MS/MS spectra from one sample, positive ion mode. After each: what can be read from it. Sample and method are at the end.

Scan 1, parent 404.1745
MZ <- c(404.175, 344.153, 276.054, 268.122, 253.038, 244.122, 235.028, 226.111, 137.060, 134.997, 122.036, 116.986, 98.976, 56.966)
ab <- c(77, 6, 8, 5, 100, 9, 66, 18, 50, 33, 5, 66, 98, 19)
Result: Not annotated. Energy setting: 27.5.

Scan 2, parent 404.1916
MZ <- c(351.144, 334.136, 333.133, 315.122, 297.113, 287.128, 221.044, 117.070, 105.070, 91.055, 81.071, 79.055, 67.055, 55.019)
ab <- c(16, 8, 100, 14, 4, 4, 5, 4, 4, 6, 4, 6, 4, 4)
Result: Fragments: 351.144 C18H23O7+, 333.133 C18H21O6+. C18H30NO9+; most likely C18H26O9 as [M+NH4]+. No structure assigned. (p = 0.99). Energy setting: 27.5.

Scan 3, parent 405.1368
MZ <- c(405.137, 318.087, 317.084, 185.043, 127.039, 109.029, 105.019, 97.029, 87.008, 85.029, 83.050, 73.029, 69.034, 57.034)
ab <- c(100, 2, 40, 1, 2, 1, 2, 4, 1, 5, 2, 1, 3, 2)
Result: Assigned ions: 317.084 C11H18NaO9+, 97.029 C5H5O2+, 85.029 C4H5O2+, 69.034 C4H5O+. C15H26NaO11+; most likely C15H26O11 as [M+Na]+. No structure assigned. (p = 0.92). Energy setting: 27.5.

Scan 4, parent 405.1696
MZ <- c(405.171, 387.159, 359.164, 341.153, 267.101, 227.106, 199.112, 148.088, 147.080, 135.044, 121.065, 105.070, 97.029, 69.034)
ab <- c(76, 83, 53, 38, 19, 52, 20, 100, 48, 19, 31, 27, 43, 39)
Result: Main product ions: 387.159 C25H23O4+, 359.164 C24H23O3+, 227.106 C15H15O2+, 147.080 C10H11O+, 97.029 C5H5O2+, 69.034 C4H5O+. The ion is C25H25O5+. (p = 0.96). Energy setting: 27.5.

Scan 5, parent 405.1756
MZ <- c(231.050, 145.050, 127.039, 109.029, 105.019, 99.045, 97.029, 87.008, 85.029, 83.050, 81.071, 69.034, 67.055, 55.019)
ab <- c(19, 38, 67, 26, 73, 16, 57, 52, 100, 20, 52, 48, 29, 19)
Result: Main product ions: 127.039 C6H7O3+, 105.019 C3H5O4+, 85.029 C4H5O2+. C18H29O10+; most likely C18H28O10 as [M+H]+. No structure assigned. (p = 0.92). Energy setting: 27.5.

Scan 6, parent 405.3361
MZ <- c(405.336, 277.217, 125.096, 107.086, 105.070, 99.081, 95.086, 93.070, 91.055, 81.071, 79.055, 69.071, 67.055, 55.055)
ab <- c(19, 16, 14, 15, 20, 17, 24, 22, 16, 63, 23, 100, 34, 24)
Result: Assigned ions: 81.071 C6H9+, 69.071 C5H9+, 67.055 C5H7+, 55.055 C4H7+. The ion is C26H45O3+. (p = 0.98). Energy setting: 27.5.

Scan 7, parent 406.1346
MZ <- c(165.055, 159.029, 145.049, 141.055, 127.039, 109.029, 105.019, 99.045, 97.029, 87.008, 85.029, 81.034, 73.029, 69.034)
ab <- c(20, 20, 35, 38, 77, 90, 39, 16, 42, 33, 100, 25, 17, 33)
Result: Fragments: 127.039 C6H7O3+, 109.029 C6H5O2+, 85.029 C4H5O2+. C16H24NO11+; most likely C16H20O11 as [M+NH4]+. No structure assigned. Likely class: Organooxygen compounds. (p = 0.97). Energy setting: 27.5.
Chance of each structure for C16H20O11 [M+NH4]+: COc1cc(OC2OC(COC(=O)CC(=O)O)C(O)C(O)C2O)ccc1O (in silico) 13% | other 87%

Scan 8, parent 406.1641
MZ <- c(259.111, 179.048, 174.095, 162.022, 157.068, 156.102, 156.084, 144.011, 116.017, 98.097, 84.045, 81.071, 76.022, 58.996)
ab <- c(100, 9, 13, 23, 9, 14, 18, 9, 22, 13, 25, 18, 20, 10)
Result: Main product ions: 259.111 C11H19N2O3S+, 162.022 C5H8NO3S+, 116.017 C4H6NOS+, 84.045 C4H6NO+. C16H28N3O7S+; most likely C16H27N3O7S as [M+H]+. No structure assigned. Likely class: Carboxylic acids and derivatives. (p = 0.93). Energy setting: 27.5.
Chance of each structure for C16H27N3O7S [M+H]+: CCCC(CC=O)SCC(NC(=O)CCC(N)C(=O)O)C(=O)NCC(=O)O 30% | other 70%

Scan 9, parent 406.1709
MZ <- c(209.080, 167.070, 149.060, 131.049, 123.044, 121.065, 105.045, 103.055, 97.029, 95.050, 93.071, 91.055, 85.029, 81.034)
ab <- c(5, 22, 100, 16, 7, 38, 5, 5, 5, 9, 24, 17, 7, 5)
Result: Fragments: 167.070 C9H11O3+, 149.060 C9H9O2+, 121.065 C8H9O+, 93.071 C7H9+. C17H28NO10+; most likely C17H24O10 as [M+NH4]+. No structure assigned. Likely class: Prenol lipids. (p = 1.00). Energy setting: 27.5.

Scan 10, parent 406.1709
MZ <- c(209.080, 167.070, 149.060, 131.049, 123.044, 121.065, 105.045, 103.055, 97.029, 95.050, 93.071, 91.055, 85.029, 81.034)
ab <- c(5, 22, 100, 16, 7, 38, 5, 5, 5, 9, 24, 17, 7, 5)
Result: Peaks explained: 149.060 C9H9O2+, 121.065 C8H9O+, 93.071 C7H9+. C17H28NO10+; most likely C17H24O10 as [M+NH4]+. No structure assigned. Likely class: Prenol lipids. (p = 1.00). Energy setting: 27.5.

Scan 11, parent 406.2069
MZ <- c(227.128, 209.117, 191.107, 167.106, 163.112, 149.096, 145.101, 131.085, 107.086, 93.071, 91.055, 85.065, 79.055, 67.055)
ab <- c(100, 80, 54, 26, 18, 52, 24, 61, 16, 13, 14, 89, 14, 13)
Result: Peaks explained: 227.128 C12H19O4+, 209.117 C12H17O3+, 131.085 C10H11+, 85.065 C5H9O+. Neutral formula C18H28O9 ([M+NH4]+); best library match 12:4+3O fatty acyl hexoside, SMILES O=C(O)CC1CCC(=O)C1CC=CCCOC1OC(CO)C(O)C(O)C1O. No standard was run, so an isomer is possible. (Fatty Acyls). Energy setting: 27.5.

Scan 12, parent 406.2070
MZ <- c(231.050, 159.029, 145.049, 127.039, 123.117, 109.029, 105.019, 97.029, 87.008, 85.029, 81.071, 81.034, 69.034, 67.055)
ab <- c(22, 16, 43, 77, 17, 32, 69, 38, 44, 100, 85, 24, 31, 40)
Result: Main product ions: 127.039 C6H7O3+, 85.029 C4H5O2+, 81.071 C6H9+. C18H32NO9+; most likely C18H28O9 as [M+NH4]+. No structure assigned. (p = 0.99). Energy setting: 27.5.

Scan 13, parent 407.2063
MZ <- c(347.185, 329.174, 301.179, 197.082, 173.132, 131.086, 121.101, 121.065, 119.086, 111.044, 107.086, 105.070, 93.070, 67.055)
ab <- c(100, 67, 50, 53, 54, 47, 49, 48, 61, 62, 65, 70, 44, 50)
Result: Peaks explained: 347.185 C20H27O5+, 329.174 C20H25O4+, 119.086 C9H11+, 111.044 C6H7O2+, 107.086 C8H11+, 105.070 C8H9+. C22H31O7+; most likely C22H30O7 as [M+H]+. No structure assigned. (p = 0.91). Energy setting: 27.5.

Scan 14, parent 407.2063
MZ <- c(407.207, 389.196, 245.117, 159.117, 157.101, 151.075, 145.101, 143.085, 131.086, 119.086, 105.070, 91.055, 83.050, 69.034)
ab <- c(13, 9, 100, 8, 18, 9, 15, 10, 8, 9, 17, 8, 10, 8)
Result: C22H31O7+; most likely C22H30O7 as [M+H]+. No structure assigned. (p = 0.92). Energy setting: 27.5.

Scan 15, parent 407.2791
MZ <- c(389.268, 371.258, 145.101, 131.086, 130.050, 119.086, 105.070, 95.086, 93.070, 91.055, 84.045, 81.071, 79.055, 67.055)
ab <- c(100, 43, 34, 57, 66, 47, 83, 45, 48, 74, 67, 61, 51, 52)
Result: Peaks explained: 389.268 C24H37O4+, 105.070 C8H9+, 91.055 C7H7+. The ion is C24H39O5+. (p = 0.98). Energy setting: 27.5.

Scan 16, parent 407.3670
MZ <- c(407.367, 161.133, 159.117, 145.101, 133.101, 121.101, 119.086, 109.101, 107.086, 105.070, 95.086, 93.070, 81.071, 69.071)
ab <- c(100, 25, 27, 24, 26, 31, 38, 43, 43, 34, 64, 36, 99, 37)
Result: Assigned ions: 109.101 C8H13+, 95.086 C7H11+, 81.071 C6H9+. The ion is C30H47+. (p = 0.97). Energy setting: 27.5.

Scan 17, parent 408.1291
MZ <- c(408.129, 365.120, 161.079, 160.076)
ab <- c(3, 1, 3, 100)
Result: The ion is C19H22NO9+. (p = 0.95). Energy setting: 27.5.

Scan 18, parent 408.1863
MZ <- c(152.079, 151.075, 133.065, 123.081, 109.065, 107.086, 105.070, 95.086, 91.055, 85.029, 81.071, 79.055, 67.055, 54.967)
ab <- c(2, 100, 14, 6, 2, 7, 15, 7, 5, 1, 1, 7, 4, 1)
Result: Fragment formulas: 151.075 C9H11O2+, 133.065 C9H9O+, 105.070 C8H9+, 95.086 C7H11+. C17H30NO10+; most likely C17H26O10 as [M+NH4]+. No structure assigned. Likely class: Prenol lipids. (p = 0.99). Energy setting: 27.5.

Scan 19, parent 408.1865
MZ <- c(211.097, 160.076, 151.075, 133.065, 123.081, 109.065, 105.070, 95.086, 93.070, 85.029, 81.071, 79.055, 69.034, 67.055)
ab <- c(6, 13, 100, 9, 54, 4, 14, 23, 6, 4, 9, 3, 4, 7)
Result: Fragments: 151.075 C9H11O2+, 123.081 C8H11O+, 95.086 C7H11+. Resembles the [M+NH4]+ spectrum of Geniposide (COC(=O)C1=COC(OC2OC(CO)C(O)C(O)C2O)C2C(CO)=CCC12, m/z 406.1708); the precursor differs by +H2. Likely C17H26O10, observed as [M+NH4]+. The scaffold is a hypothesis. Energy setting: 27.5.

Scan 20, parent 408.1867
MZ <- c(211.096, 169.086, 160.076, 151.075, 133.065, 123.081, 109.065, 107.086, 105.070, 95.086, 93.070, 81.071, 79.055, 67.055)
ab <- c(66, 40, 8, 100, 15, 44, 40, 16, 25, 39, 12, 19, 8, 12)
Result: Assigned ions: 211.096 C11H15O4+, 169.086 C9H13O3+, 151.075 C9H11O2+, 123.081 C8H11O+, 109.065 C7H9O+, 95.086 C7H11+. C17H30NO10+; most likely C17H26O10 as [M+NH4]+. No structure assigned. Likely class: Prenol lipids. (p = 0.95). Energy setting: 27.5.

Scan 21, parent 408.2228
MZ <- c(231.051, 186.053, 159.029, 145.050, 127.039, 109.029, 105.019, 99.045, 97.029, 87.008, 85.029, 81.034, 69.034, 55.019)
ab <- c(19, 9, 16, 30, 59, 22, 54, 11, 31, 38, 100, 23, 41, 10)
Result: C18H34NO9+; most likely C18H30O9 as [M+NH4]+. No structure assigned. (p = 0.98). Energy setting: 27.5.

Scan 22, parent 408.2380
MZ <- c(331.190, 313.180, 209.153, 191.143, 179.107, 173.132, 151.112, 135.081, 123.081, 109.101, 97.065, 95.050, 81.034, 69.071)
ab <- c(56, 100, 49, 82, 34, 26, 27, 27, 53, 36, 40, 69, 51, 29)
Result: Assigned ions: 331.190 C20H27O4+, 313.180 C20H25O3+, 191.143 C13H19O+, 123.081 C8H11O+, 95.050 C6H7O+, 81.034 C5H5O+. C22H34NO6+; most likely C22H30O6 as [M+NH4]+. No structure assigned. (p = 0.98). Energy setting: 27.5.
Chance of each structure for C22H30O6 [M+NH4]+: CCC(=O)C(OC(C)=O)C1C(C)(C)CC2OC2C1(C)C(=O)CCc1ccoc1 (in silico) 8% | CC(=O)OC1C2OC(=O)C3(C)CCCC(C)(C23)C(O)(CCc2ccoc2)C1C 4% | other 88%

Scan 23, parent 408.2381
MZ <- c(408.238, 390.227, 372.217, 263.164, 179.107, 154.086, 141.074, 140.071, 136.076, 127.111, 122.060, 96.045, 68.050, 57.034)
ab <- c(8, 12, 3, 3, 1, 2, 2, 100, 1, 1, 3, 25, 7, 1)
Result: Assigned ions: 390.227 C22H32NO5+, 140.071 C7H10NO2+, 96.045 C5H6NO+, 68.050 C4H6N+. C22H34NO6+; most likely C22H33NO6 as [M+H]+. No structure assigned. (p = 0.75). Energy setting: 27.5.

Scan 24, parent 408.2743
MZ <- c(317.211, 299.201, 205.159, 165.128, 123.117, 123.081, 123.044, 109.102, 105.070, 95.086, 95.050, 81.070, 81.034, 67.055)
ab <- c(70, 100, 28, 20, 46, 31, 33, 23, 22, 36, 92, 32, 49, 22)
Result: Assigned ions: 317.211 C20H29O3+, 299.201 C20H27O2+, 95.050 C6H7O+, 81.034 C5H5O+. C23H38NO5+; most likely C23H34O5 as [M+NH4]+. No structure assigned. Likely class: Prenol lipids. (p = 0.98). Energy setting: 27.5.

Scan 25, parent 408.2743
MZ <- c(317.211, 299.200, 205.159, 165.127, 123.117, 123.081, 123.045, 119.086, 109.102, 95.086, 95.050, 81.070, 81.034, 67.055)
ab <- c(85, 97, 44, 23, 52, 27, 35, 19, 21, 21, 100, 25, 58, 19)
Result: Assigned ions: 317.211 C20H29O3+, 299.200 C20H27O2+, 95.050 C6H7O+. C23H38NO5+; most likely C23H34O5 as [M+NH4]+. No structure assigned. Likely class: Prenol lipids. (p = 0.98). Energy setting: 27.5.

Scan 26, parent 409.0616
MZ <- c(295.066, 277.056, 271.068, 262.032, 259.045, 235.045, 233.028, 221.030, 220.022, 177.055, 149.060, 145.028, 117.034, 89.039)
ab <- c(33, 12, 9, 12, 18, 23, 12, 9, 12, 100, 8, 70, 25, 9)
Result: Unknown. Energy setting: 27.5.

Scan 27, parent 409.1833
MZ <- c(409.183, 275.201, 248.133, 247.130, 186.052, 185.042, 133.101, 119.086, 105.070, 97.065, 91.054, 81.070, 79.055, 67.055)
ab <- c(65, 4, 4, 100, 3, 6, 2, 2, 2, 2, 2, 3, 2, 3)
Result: Fragments: 247.130 C13H20NaO3+, 185.042 C6H10NaO5+. C19H30NaO8+; most likely C19H30O8 as [M+Na]+. No structure assigned. (p = 0.93). Energy setting: 27.5.

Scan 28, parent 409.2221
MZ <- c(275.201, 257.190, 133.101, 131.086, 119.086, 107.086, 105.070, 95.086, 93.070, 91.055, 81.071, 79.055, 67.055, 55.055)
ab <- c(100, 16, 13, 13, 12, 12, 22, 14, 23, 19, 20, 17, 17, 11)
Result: The ion is C22H33O7+. (p = 0.99). Energy setting: 27.5.

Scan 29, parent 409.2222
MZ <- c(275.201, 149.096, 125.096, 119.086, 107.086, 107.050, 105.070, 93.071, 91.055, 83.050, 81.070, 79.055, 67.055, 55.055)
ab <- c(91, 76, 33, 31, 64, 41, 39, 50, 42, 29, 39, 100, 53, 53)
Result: Assigned ions: 275.201 C18H27O2+, 149.096 C10H13O+, 107.086 C8H11+, 79.055 C6H7+, 67.055 C5H7+, 55.055 C4H7+. The ion is C22H33O7+. (p = 0.99). Energy setting: 27.5.

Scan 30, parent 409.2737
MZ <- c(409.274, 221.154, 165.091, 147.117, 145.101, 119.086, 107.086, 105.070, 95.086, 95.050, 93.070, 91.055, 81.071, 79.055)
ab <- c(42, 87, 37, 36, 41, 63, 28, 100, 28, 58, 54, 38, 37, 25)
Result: Main product ions: 221.154 C14H21O2+, 145.101 C11H13+, 119.086 C9H11+, 105.070 C8H9+, 95.050 C6H7O+, 93.070 C7H9+. The ion is C27H37O3+. Likely class: Prenol lipids. (p = 0.99). Energy setting: 27.5.

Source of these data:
Source given for the study: Leonurus japonicus
MS platform: Q Exactive
Data set: Reference metabolome of Leonurus japonicus, several tissues, redundant spectra removed
